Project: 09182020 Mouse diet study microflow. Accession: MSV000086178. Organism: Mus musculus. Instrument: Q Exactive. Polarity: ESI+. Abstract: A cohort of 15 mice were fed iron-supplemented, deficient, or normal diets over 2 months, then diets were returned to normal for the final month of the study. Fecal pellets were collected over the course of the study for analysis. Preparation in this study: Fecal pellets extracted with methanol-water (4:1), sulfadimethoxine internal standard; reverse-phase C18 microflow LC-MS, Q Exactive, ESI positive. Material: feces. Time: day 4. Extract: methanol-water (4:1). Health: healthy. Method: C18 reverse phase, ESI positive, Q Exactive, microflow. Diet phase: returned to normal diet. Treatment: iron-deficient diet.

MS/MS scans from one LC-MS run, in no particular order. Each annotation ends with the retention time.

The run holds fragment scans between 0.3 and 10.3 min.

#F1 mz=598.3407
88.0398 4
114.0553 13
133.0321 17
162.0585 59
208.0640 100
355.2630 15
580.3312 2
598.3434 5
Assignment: C31H52NO8S+; most likely C31H51NO8S as [M+H]+. No structure assigned. Class: Steroids and steroid derivatives. (p = 0.99). Elutes at 4.99 min.
Peaks:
598.3434 = C31H52NO8S+ precursor
355.2630 = C24H35O2+
208.0640 = C7H14NO4S+
162.0585 = C6H12NO2S+
133.0321 = C5H9O2S+
114.0553 = C5H8NO2+
88.0398 = C3H6NO2+
Structure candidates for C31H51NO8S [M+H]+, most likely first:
CSCCC(NCC(=O)OC1CCC2(C)C(C1)CC(O)C1C2CC(O)C2(C)C(C(C)CCC(=O)O)CCC12)C(=O)O (in silico) (0.17)
something else (0.83)

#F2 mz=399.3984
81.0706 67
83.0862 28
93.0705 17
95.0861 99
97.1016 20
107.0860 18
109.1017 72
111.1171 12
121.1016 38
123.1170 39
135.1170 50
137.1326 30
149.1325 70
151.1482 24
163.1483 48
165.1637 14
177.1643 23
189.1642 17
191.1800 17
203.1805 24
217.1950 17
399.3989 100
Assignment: The ion is C29H51+. Class: Steroids and steroid derivatives. (p = 0.92). Elutes at 10.09 min.
Peaks:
399.3989 = C29H51+ precursor
217.1950 = C16H25+
203.1805 = C15H23+
191.1800 = C14H23+
189.1642 = C14H21+
177.1643 = C13H21+
165.1637 = C12H21+
163.1483 = C12H19+
151.1482 = C11H19+
149.1325 = C11H17+
137.1326 = C10H17+
135.1170 = C10H15+
123.1170 = C9H15+
121.1016 = C9H13+
111.1171 = C8H15+
109.1017 = C8H13+
107.0860 = C8H11+
97.1016 = C7H13+
95.0861 = C7H11+
93.0705 = C7H9+
83.0862 = C6H11+
81.0706 = C6H9+

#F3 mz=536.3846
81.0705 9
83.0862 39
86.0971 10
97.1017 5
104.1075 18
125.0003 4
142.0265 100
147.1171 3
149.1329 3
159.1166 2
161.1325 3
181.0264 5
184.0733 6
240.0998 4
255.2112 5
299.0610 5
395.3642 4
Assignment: C31H55NO4P+; most likely C31H54NO4P as [M+H]+. No structure assigned. (p = 0.93). Elutes at 7.12 min.
Peaks:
255.2112 = C19H27+
184.0733 = C5H15NO4P+
142.0265 = C2H9NO4P+
125.0003 = C2H6O4P+
104.1075 = C5H14NO+
97.1017 = C7H13+
86.0971 = C5H12N+
83.0862 = C6H11+
81.0705 = C6H9+
Structure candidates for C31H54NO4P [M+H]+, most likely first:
CCC(C=CC(C)C1CCC2C3CC=C4CC(OP(=O)(O)OCCN)CCC4(C)C3CCC12C)C(C)C (in silico) (0.22)
something else (0.78)

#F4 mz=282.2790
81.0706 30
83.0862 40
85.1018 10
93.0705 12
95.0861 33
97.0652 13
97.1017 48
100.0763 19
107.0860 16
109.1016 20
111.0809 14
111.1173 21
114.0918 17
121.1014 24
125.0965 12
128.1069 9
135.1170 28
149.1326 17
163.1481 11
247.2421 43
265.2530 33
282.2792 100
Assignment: The ion is C18H36NO+. Class: Fatty Acyls. Possibly formed in the source. (p = 1.00). Elutes at 7.28 min.
Peaks:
282.2792 = C18H36NO+ precursor
265.2530 = C18H33O+
247.2421 = C18H31+
149.1326 = C11H17+
135.1170 = C10H15+
128.1069 = C7H14NO+
125.0965 = C8H13O+
121.1014 = C9H13+
114.0918 = C6H12NO+
111.1173 = C8H15+
111.0809 = C7H11O+
109.1016 = C8H13+
107.0860 = C8H11+
100.0763 = C5H10NO+
97.1017 = C7H13+
97.0652 = C6H9O+
95.0861 = C7H11+
93.0705 = C7H9+
85.1018 = C6H13+
83.0862 = C6H11+
81.0706 = C6H9+

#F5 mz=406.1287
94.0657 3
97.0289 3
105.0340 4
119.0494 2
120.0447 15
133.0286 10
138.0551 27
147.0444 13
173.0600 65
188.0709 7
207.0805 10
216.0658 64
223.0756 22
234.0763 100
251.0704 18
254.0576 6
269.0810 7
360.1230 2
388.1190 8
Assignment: C23H20NO6+; most likely C23H19NO6 as [M+H]+. No structure assigned. Class: Benzene and substituted derivatives. (p = 0.87). Elutes at 4.67 min.
Peaks:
388.1190 = C23H18NO5+
269.0810 = C16H13O4+
251.0704 = C16H11O3+
234.0763 = C12H12NO4+
223.0756 = C15H11O2+
216.0658 = C12H10NO3+
207.0805 = C15H11O+
188.0709 = C11H10NO2+
173.0600 = C11H9O2+
147.0444 = C9H7O2+
138.0551 = C7H8NO2+
133.0286 = C8H5O2+
120.0447 = C7H6NO+
105.0340 = C7H5O+

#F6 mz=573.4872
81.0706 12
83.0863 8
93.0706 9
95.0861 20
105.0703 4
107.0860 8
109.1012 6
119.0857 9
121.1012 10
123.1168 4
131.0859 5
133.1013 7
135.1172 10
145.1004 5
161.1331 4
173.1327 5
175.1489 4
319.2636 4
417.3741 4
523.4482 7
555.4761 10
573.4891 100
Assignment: Tentative composition C37H65O4+. (p = 0.85). Elutes at 9.39 min.
Peaks:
573.4891 = C37H65O4+ precursor
417.3741 = C28H49O2+
319.2636 = C21H35O2+
175.1489 = C13H19+
173.1327 = C13H17+
161.1331 = C12H17+
135.1172 = C10H15+
133.1013 = C10H13+
131.0859 = C10H11+
123.1168 = C9H15+
121.1012 = C9H13+
119.0857 = C9H11+
109.1012 = C8H13+
107.0860 = C8H11+
105.0703 = C8H9+
95.0861 = C7H11+
93.0706 = C7H9+
83.0863 = C6H11+
81.0706 = C6H9+

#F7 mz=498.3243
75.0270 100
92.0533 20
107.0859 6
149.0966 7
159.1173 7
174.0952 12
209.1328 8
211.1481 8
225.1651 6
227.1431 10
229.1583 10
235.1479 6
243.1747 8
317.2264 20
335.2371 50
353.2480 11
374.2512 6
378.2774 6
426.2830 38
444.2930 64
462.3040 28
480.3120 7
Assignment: C27H48NO5S+; most likely C27H47NO5S as [M+H]+. No structure assigned. (p = 0.95). Elutes at 4.89 min.
Peaks:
462.3040 = C27H44NO3S+
444.2930 = C27H42NO2S+
426.2830 = C27H40NOS+
353.2480 = C24H33O2+
335.2371 = C24H31O+
317.2264 = C24H29+
243.1747 = C17H23O+
235.1479 = C18H19+
229.1583 = C16H21O+
227.1431 = C16H19O+
225.1651 = C17H21+
211.1481 = C16H19+
209.1328 = C16H17+
174.0952 = C8H16NOS+
159.1173 = C12H15+
149.0966 = C10H13O+
107.0859 = C8H11+
92.0533 = C3H10NS+
75.0270 = C3H7S+
Structure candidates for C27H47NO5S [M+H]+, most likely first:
CSCCNC(=O)CCC(C)C1CCC2C3C(O)C(O)C4CC(O)CCC4(C)C3CC(O)C12C (in silico) (0.14)
CSCCNC(=O)CCC(C)C1CCC2C3C(O)CC4(O)CC(O)CCC4(C)C3CC(O)C12C (in silico) (0.03)
something else (0.83)

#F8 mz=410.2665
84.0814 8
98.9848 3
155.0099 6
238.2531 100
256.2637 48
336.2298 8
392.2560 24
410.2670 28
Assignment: [M+H]+ of LPE O-14:1, C19H40NO6P. (p = 0.93). Elutes at 5.70 min.
Peaks:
410.2670 = C19H41NO6P+ precursor
392.2560 = C19H39NO5P+
336.2298 = C16H35NO4P+
256.2637 = C16H34NO+
238.2531 = C16H32N+
155.0099 = C3H8O5P+
84.0814 = C5H10N+

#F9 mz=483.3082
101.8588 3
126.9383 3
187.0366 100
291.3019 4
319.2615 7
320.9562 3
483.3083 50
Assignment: The ion is C28H44NaO5+. Another ion of the same compound would help confirm this. (p = 0.92). Elutes at 7.55 min.
Peaks:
483.3083 = C28H44NaO5+ precursor
319.2615 = C19H36NaO2+
187.0366 = C9H8NaO3+

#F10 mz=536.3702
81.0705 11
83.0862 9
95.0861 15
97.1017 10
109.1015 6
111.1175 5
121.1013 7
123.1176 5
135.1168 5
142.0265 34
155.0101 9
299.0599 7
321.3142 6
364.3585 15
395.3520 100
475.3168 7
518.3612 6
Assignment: [M+H]+ of LPE 22:1, C27H54NO7P (rule-based lipid annotation). Elutes at 7.02 min.
Peaks:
518.3612 = C27H53NO6P+
395.3520 = C25H47O3+
364.3585 = C24H46NO+
155.0101 = C3H8O5P+
142.0265 = C2H9NO4P+
135.1168 = C10H15+
123.1176 = C9H15+
121.1013 = C9H13+
111.1175 = C8H15+
109.1015 = C8H13+
97.1017 = C7H13+
95.0861 = C7H11+
83.0862 = C6H11+
81.0705 = C6H9+

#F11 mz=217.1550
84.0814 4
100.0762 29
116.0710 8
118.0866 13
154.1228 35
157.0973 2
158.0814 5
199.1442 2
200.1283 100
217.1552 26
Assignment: C10H21N2O3+; most likely C10H20N2O3 as [M+H]+. No structure assigned. Class: Carboxylic acids and derivatives. (p = 0.99). Elutes at 0.33 min.
Peaks:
217.1552 = C10H21N2O3+ precursor
200.1283 = C10H18NO3+
158.0814 = C7H12NO3+
154.1228 = C9H16NO+
118.0866 = C5H12NO2+
116.0710 = C5H10NO2+
100.0762 = C5H10NO+
84.0814 = C5H10N+
Structure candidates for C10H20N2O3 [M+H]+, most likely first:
2-(5-aminopentanoylamino)-3-methylbutanoic acid, CC(C)C(NC(=O)CCCCN)C(=O)O (0.15)
something else (0.85)

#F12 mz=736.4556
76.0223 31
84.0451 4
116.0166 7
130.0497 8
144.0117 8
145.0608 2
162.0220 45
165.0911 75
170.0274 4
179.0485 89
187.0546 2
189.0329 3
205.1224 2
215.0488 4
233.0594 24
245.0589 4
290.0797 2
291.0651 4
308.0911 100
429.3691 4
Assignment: C39H66N3O8S+; most likely C39H65N3O8S as [M+H]+. No structure assigned. (p = 0.96). Elutes at 7.25 min.
Peaks:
308.0911 = C10H18N3O6S+
165.0911 = C10H13O2+
162.0220 = C5H8NO3S+
144.0117 = C5H6NO2S+
130.0497 = C5H8NO3+
116.0166 = C4H6NOS+
84.0451 = C4H6NO+
76.0223 = C2H6NS+

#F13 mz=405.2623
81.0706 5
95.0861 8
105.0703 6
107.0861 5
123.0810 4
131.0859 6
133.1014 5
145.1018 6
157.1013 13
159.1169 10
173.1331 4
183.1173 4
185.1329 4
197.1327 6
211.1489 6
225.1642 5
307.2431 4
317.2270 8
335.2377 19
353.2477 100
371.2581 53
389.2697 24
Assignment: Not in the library, but it fragments like a known compound (CC(CCC(=O)OCC#CCO)C1CCC2C3C(O)CC4CC(O)CCC4(C)C3CC(=O)C12C) offset by -70.0419 = -C4H6O. That gives C24H36O5 ([M+H]+). The link is tentative. Elutes at 4.83 min.
Peaks:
307.2431 = C23H31+
225.1642 = C17H21+
211.1489 = C16H19+
197.1327 = C15H17+
185.1329 = C14H17+
183.1173 = C14H15+
173.1331 = C13H17+
159.1169 = C12H15+
157.1013 = C12H13+
145.1018 = C11H13+
133.1014 = C10H13+
131.0859 = C10H11+
107.0861 = C8H11+
105.0703 = C8H9+
95.0861 = C7H11+

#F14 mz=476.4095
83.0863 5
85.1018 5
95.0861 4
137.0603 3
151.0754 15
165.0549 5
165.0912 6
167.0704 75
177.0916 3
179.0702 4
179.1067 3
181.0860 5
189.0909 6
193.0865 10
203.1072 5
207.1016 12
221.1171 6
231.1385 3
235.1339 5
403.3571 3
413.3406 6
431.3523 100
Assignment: Ion C30H54NO3+; neutral C30H53NO3, RDBE 5; structure open. Elutes at 9.00 min.
Peaks:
431.3523 = C28H47O3+
235.1339 = C14H19O3+
221.1171 = C13H17O3+
207.1016 = C12H15O3+
203.1072 = C13H15O2+
193.0865 = C11H13O3+
189.0909 = C12H13O2+
181.0860 = C10H13O3+
167.0704 = C9H11O3+
165.0912 = C10H13O2+
165.0549 = C9H9O3+
151.0754 = C9H11O2+
85.1018 = C6H13+
83.0863 = C6H11+

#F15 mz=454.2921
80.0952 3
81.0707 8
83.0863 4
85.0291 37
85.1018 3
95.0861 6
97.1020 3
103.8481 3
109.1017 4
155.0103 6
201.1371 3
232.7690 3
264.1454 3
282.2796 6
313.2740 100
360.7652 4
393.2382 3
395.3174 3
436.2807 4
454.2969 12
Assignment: [M+H]+ of LPE 16:0, C21H44NO7P (rule-based lipid annotation). The spectrum gives chain length, not branching or attachment site. Elutes at 6.16 min.
Peaks:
454.2969 = C21H45NO7P+ precursor
313.2740 = C19H37O3+
282.2796 = C18H36NO+
155.0103 = C3H8O5P+
95.0861 = C7H11+
85.0291 = C4H5O2+
81.0707 = C6H9+

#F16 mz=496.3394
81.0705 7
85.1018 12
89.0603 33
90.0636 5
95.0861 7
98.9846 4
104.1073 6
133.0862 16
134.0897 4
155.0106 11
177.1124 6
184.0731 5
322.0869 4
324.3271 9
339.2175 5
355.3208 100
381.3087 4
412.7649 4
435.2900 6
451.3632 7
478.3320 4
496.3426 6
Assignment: The ion is C24H51NO7P+. Class: Glycerophospholipids. (p = 1.00). Elutes at 6.71 min.
Peaks:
496.3426 = C24H51NO7P+ precursor
355.3208 = C22H43O3+
324.3271 = C21H42NO+
184.0731 = C5H15NO4P+
155.0106 = C3H8O5P+
104.1073 = C5H14NO+
98.9846 = H4O4P+
95.0861 = C7H11+
85.1018 = C6H13+
81.0705 = C6H9+

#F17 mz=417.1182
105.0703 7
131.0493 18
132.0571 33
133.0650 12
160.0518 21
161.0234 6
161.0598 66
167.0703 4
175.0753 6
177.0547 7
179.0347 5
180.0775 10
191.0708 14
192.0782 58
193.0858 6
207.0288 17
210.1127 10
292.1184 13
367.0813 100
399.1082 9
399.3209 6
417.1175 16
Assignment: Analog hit: Cleomiscosin A | COc1cc(C2Oc3c(OC)cc4ccc(=O)oc4c3OC2CO)ccc1O | [M+H]+ | delta +30.0106 | +CH2O. That gives C21H20O9 ([M+H]+). The formula is firmer than the structure. Elutes at 4.33 min.
Peaks:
417.1175 = C21H21O9+ precursor
399.1082 = C21H19O8+
367.0813 = C20H15O7+
207.0288 = C10H7O5+
193.0858 = C11H13O3+
192.0782 = C11H12O3+•
191.0708 = C11H11O3+
179.0347 = C9H7O4+
177.0547 = C10H9O3+
175.0753 = C11H11O2+
167.0703 = C9H11O3+
161.0598 = C10H9O2+
161.0234 = C9H5O3+
160.0518 = C10H8O2+•
133.0650 = C9H9O+
132.0571 = C9H8O+•
131.0493 = C9H7O+
105.0703 = C8H9+

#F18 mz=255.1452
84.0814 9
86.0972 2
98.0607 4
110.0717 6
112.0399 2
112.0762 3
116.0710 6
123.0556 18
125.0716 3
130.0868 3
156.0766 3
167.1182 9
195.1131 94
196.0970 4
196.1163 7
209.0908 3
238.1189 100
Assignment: C11H19N4O3+; most likely C11H18N4O3 as [M+H]+. No structure assigned. (p = 0.75). Elutes at 0.40 min.
Peaks:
238.1189 = C11H16N3O3+
195.1131 = C10H15N2O2+
167.1182 = C9H15N2O+
123.0556 = C6H7N2O+
116.0710 = C5H10NO2+
110.0717 = C5H8N3+
98.0607 = C5H8NO+
84.0814 = C5H10N+
Structure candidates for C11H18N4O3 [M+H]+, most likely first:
NC(=O)NCCCC1NC(=O)C2CCCN2C1=O (in silico) (0.22)
something else (0.78)

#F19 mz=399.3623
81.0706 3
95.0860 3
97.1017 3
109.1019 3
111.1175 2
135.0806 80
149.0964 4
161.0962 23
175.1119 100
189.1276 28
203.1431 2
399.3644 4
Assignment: The ion is C28H47O+. (p = 0.96). Elutes at 7.20 min.
Peaks:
399.3644 = C28H47O+ precursor
189.1276 = C13H17O+
175.1119 = C12H15O+
161.0962 = C11H13O+
135.0806 = C9H11O+

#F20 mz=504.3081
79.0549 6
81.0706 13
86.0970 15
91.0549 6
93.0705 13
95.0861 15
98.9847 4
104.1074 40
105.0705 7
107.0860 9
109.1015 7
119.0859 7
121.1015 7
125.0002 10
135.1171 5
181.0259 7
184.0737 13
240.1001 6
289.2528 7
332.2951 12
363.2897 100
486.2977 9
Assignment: The ion is C25H47NO7P+. (p = 1.00). Elutes at 6.04 min.
Peaks:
486.2977 = C25H45NO6P+
363.2897 = C23H39O3+
332.2951 = C22H38NO+
289.2528 = C20H33O+
240.1001 = C8H19NO5P+
184.0737 = C5H15NO4P+
181.0259 = C5H10O5P+
135.1171 = C10H15+
125.0002 = C2H6O4P+
121.1015 = C9H13+
119.0859 = C9H11+
109.1015 = C8H13+
107.0860 = C8H11+
105.0705 = C8H9+
104.1074 = C5H14NO+
98.9847 = H4O4P+
95.0861 = C7H11+
93.0705 = C7H9+
91.0549 = C7H7+
86.0970 = C5H12N+
81.0706 = C6H9+
79.0549 = C6H7+

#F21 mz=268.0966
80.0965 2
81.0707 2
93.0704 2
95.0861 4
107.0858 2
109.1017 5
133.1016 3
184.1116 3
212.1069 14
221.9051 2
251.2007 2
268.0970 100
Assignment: The ion is C16H14NO3+. Possibly formed in the source. (p = 1.00). Elutes at 5.48 min.
Peaks:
268.0970 = C16H14NO3+ precursor
212.1069 = C14H14NO+
184.1116 = C13H14N+
93.0704 = C7H9+
81.0707 = C6H9+

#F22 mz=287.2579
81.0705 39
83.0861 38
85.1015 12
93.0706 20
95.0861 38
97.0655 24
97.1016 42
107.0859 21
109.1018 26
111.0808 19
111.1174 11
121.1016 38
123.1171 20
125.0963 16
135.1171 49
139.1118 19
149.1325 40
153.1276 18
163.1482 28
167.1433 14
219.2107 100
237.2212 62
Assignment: C17H35O3+; most likely C17H34O3 as [M+H]+. No structure assigned. Class: Fatty Acyls. (p = 0.99). Elutes at 6.90 min.
Peaks:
237.2212 = C16H29O+
219.2107 = C16H27+
153.1276 = C10H17O+
149.1325 = C11H17+
139.1118 = C9H15O+
135.1171 = C10H15+
125.0963 = C8H13O+
123.1171 = C9H15+
121.1016 = C9H13+
111.1174 = C8H15+
111.0808 = C7H11O+
109.1018 = C8H13+
107.0859 = C8H11+
97.1016 = C7H13+
97.0655 = C6H9O+
95.0861 = C7H11+
93.0706 = C7H9+
85.1015 = C6H13+
83.0861 = C6H11+
81.0705 = C6H9+

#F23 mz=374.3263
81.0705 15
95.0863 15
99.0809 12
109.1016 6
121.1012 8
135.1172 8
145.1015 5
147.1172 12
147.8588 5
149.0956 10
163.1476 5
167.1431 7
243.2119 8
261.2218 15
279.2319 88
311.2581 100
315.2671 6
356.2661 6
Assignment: C21H44NO4+; most likely C21H40O4 as [M+NH4]+. No structure assigned. (p = 0.76). Elutes at 6.46 min.
Peaks:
311.2581 = C19H35O3+
279.2319 = C18H31O2+
261.2218 = C18H29O+
243.2119 = C18H27+
167.1431 = C11H19O+
163.1476 = C12H19+
149.0956 = C10H13O+
147.1172 = C11H15+
145.1015 = C11H13+
135.1172 = C10H15+
121.1012 = C9H13+
109.1016 = C8H13+
99.0809 = C6H11O+
95.0863 = C7H11+
81.0705 = C6H9+
